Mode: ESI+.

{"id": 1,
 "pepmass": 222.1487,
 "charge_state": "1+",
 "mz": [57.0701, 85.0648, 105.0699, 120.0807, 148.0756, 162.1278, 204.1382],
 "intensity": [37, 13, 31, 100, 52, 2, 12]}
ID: Ion formula C13H20NO2+; adduct and structure open. Confidence 1.00. Retention 2.7 min.

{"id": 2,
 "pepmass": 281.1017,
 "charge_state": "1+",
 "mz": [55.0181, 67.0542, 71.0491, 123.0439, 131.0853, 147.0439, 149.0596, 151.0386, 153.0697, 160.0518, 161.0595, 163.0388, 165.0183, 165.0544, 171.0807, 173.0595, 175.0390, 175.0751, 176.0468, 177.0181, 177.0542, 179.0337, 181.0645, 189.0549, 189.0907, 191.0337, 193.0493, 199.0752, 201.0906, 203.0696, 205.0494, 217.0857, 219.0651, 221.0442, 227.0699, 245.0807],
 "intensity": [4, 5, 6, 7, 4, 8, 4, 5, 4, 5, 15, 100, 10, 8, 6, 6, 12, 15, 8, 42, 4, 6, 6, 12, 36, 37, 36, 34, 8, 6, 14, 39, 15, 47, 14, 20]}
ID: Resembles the [M+H]+ spectrum of 3-(2,4-dihydroxypentyl)-6,8-dimethoxyisochromen-1-one (COc1cc(OC)c2c(=O)oc(CC(O)CC(C)O)cc2c1, m/z 309.1333); the precursor differs by -C2H4. So [M+H]+ of C14H16O6. The link is tentative. Retention 2.6 min.

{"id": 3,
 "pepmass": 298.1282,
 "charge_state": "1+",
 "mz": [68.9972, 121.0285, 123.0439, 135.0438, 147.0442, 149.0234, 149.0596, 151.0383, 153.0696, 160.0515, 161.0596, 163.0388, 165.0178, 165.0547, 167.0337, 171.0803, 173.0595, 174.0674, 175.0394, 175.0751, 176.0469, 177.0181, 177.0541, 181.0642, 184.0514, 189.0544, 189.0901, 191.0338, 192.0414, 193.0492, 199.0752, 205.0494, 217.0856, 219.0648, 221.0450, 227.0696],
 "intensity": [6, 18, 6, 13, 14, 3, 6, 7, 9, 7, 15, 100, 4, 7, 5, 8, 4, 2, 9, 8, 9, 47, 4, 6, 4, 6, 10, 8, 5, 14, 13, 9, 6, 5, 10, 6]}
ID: Ion C14H20NO6+, likely [M+NH4]+ of C14H16O6; structure open. Class: Isocoumarins and derivatives. Confidence 0.99. Retention 2.6 min.
Candidates for C14H16O6 [M+NH4]+, with the chance of each: CC(O)CC(O)Cc1cc2cc(O)cc(O)c2c(=O)o1 (0.43); something else (0.57)

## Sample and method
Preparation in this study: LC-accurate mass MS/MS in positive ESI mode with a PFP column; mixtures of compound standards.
Sample: method: positive ESI, PFP column; material: mixture of reference compounds (metabolites and exposome chemicals); run type: standard
Dataset: 2022 CASMI Contest - Raw Data
